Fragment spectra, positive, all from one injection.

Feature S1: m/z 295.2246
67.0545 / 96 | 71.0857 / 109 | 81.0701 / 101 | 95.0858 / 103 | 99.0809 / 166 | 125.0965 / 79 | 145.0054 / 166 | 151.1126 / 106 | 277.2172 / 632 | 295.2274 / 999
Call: Tentative composition C18H31O3+. Class: Fatty Acyls. Estimated probability 0.84. Elutes at 100 s. CE 27.5.
Peak formulas, by exact mass: 295.2274: C18H31O3+ precursor; 277.2172: C18H29O2+ loss of H2O; 151.1126: C10H15O+; 125.0965: C8H13O+; 99.0809: C6H11O+; 95.0858: C7H11+; 81.0701: C6H9+; 71.0857: C5H11+; 67.0545: C5H7+

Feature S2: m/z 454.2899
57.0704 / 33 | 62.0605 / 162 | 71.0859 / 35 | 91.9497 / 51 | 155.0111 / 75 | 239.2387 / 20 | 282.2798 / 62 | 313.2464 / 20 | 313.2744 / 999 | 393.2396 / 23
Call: C21H44NO7P, seen as [M+H]+: LPE 16:0. Class: lysophosphatidylethanolamine. Elutes at 194 s. CE 27.5.
Peak formulas, by exact mass: 393.2396: C19H38O6P+ loss of C2H7NO; 313.2744: C19H37O3+; 282.2798: C18H36NO+; 239.2387: C16H31O+; 155.0111: C3H8O5P+

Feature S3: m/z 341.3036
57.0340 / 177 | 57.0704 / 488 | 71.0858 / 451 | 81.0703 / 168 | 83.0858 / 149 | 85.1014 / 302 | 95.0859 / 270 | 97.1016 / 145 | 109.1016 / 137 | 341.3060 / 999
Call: The ion is C21H41O3+. Class: Glycerolipids. Estimated probability 1.00. Elutes at 236 s. CE 27.5.
Peak formulas, by exact mass: 341.3060: C21H41O3+ precursor; 109.1016: C8H13+; 97.1016: C7H13+; 95.0859: C7H11+; 85.1014: C6H13+; 83.0858: C6H11+; 81.0703: C6H9+; 71.0858: C5H11+; 57.0704: C4H9+; 57.0340: C3H5O+

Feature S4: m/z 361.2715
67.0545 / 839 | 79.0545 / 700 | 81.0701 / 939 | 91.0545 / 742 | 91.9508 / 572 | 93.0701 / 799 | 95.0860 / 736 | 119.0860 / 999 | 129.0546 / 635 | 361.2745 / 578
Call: The ion is C23H37O3+. Estimated probability 1.00. Elutes at 136 s. CE 27.5.
Peak formulas, by exact mass: 361.2745: C23H37O3+ precursor; 129.0546: C6H9O3+; 119.0860: C9H11+; 95.0860: C7H11+; 93.0701: C7H9+; 91.0545: C7H7+; 81.0701: C6H9+; 79.0545: C6H7+; 67.0545: C5H7+

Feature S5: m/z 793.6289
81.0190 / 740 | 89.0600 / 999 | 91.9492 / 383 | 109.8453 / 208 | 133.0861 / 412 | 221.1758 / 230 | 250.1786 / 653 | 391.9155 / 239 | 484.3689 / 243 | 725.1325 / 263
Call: No confident match or formula. Elutes at 266 s. CE 27.5.

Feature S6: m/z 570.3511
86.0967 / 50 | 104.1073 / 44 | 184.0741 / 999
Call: The ion is C30H53NO7P+. Class: Glycerophospholipids. Estimated probability 1.00. Elutes at 168 s. CE 27.5.
Peak formulas, by exact mass: 184.0741: C5H15NO4P+; 104.1073: C5H14NO+; 86.0967: C5H12N+

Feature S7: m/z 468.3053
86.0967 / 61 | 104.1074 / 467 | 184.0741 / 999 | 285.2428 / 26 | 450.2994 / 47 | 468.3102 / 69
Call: C22H47NO7P, seen as [M]+: LPC 14:0. Branching and the place of the chain on the backbone are not determined. (lysophosphatidylcholine). Elutes at 133 s. CE 27.5.
Peak formulas, by exact mass: 468.3102: C22H47NO7P+ precursor; 450.2994: C22H45NO6P+ loss of H2O; 285.2428: C17H33O3+; 184.0741: C5H15NO4P+; 104.1074: C5H14NO+; 86.0967: C5H12N+

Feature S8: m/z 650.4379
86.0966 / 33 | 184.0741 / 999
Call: The ion is C33H65NO9P+. Class: Glycerophospholipids. Estimated probability 1.00. Elutes at 231 s. CE 27.5.
Peak formulas, by exact mass: 184.0741: C5H15NO4P+

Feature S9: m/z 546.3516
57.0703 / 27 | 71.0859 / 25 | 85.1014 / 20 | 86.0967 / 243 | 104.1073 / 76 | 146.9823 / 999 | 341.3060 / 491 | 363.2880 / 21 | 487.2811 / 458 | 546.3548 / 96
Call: The ion is C26H54NNaO7P+. Class: Glycerophospholipids. Estimated probability 1.00. Elutes at 234 s. CE 27.5.
Peak formulas, by exact mass: 546.3548: C26H54NNaO7P+ precursor; 487.2811: C23H45NaO7P+ loss of C3H9N; 341.3060: C21H41O3+; 146.9823: C2H5NaO4P+; 104.1073: C5H14NO+; 86.0967: C5H12N+

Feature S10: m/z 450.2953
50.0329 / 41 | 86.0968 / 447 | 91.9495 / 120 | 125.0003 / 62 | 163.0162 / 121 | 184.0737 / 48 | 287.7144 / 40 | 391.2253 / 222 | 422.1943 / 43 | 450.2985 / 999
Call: The ion is C22H45NO6P+. Class: Glycerophospholipids. Estimated probability 0.98. Elutes at 138 s. CE 27.5.
Peak formulas, by exact mass: 450.2985: C22H45NO6P+ precursor; 391.2253: C19H36O6P+ loss of C3H9N; 184.0737: C5H15NO4P+; 163.0162: C5H8O4P+; 125.0003: C2H6O4P+; 86.0968: C5H12N+

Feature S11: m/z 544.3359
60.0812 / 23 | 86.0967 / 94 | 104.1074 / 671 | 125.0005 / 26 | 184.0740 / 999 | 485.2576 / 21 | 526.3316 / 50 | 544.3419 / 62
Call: [M+H]+ of LPC 20:4, C28H50NO7P. Estimated probability 0.93. Elutes at 170 s. CE 27.5.
Peak formulas, by exact mass: 544.3419: C28H51NO7P+ precursor; 526.3316: C28H49NO6P+ loss of H2O; 184.0740: C5H15NO4P+; 104.1074: C5H14NO+; 86.0967: C5H12N+

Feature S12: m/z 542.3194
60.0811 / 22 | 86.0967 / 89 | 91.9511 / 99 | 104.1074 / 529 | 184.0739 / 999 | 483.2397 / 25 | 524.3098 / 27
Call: LPC 20:5, C28H48NO7P, [M+H]+ (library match). Compound class: lysophosphatidylcholine. Elutes at 128 s. CE 27.5.
Peak formulas, by exact mass: 184.0739: C5H15NO4P+; 104.1074: C5H14NO+; 86.0967: C5H12N+; 60.0811: C3H10N+

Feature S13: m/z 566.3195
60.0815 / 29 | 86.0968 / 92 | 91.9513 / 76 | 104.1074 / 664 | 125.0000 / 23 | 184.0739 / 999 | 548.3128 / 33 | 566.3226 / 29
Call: The ion is C28H50NNaO7P+. Class: Glycerophospholipids. Estimated probability 0.98. Elutes at 130 s. CE 27.5.
Peak formulas, by exact mass: 566.3226: C28H50NNaO7P+ precursor; 104.1074: C5H14NO+; 86.0968: C5H12N+

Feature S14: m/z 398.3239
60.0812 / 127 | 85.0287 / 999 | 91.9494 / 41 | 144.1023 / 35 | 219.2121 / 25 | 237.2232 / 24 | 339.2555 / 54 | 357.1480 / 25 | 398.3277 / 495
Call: Ion C23H44NO4+, likely [M]+ of C23H44NO4; structure open. Class: Fatty Acyls. Estimated probability 0.98. Elutes at 141 s. CE 27.5.
Peak formulas, by exact mass: 398.3277: C23H44NO4+ precursor; 339.2555: C20H35O4+ loss of C3H9N; 85.0287: C4H5O2+; 60.0812: C3H10N+

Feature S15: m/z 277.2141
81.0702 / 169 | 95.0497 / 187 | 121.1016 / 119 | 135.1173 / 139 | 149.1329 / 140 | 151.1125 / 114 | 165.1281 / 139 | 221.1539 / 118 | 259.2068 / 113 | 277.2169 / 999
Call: Tentative composition C18H29O2+. Estimated probability 0.80. Elutes at 104 s. CE 27.5.
Peak formulas, by exact mass: 277.2169: C18H29O2+ precursor; 259.2068: C18H27O+ loss of H2O; 221.1539: C14H21O2+ loss of C4H8; 165.1281: C11H17O+; 151.1125: C10H15O+; 149.1329: C11H17+; 135.1173: C10H15+; 121.1016: C9H13+; 95.0497: C6H7O+; 81.0702: C6H9+

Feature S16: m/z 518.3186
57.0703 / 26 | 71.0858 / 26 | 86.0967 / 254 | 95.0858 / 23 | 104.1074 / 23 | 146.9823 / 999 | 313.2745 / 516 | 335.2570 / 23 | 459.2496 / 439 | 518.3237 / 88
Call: The ion is C24H50NNaO7P+. Class: Glycerophospholipids. Estimated probability 1.00. Elutes at 173 s. CE 27.5.
Peak formulas, by exact mass: 518.3237: C24H50NNaO7P+ precursor; 459.2496: C21H41NaO7P+ loss of C3H9N; 313.2745: C19H37O3+; 146.9823: C2H5NaO4P+; 86.0967: C5H12N+

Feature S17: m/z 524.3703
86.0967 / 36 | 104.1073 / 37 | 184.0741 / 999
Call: The ion is C26H55NO7P+. Class: Glycerophospholipids. Estimated probability 1.00. Elutes at 234 s. CE 27.5.
Peak formulas, by exact mass: 184.0741: C5H15NO4P+

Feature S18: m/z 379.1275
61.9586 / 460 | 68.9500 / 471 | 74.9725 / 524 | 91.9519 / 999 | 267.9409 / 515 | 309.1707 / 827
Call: Unknown. Elutes at 110 s. CE 27.5.

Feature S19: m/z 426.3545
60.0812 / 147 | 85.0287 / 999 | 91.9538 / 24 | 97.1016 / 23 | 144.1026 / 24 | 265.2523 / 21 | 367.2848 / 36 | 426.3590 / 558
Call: The ion is C25H48NO4+. Class: Fatty Acyls. Estimated probability 1.00. Elutes at 191 s. CE 27.5.
Peak formulas, by exact mass: 426.3590: C25H48NO4+ precursor; 85.0287: C4H5O2+; 60.0812: C3H10N+

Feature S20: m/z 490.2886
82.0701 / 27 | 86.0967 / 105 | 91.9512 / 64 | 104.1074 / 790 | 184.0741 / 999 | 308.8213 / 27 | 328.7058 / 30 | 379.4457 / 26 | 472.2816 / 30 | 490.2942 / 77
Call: Ion C24H45NO7P+, likely [M+H]+ of C24H44NO7P; structure open. Class: Glycerophospholipids. Estimated probability 0.98. Elutes at 120 s. CE 27.5.
Peak formulas, by exact mass: 490.2942: C24H45NO7P+ precursor; 184.0741: C5H15NO4P+; 104.1074: C5H14NO+; 86.0967: C5H12N+

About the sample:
Source: Mus musculus
Acquired on: Thermo Q Exactive Orbitrap
Sample metadata: medium: high-fat diet; material: blood plasma; treatment: vehicle; sample source: Plasma; diet: HFD; chromatography: Reversed phase; Thermo Acclaim C30 (150 x 2.1mm,3um)
Dataset: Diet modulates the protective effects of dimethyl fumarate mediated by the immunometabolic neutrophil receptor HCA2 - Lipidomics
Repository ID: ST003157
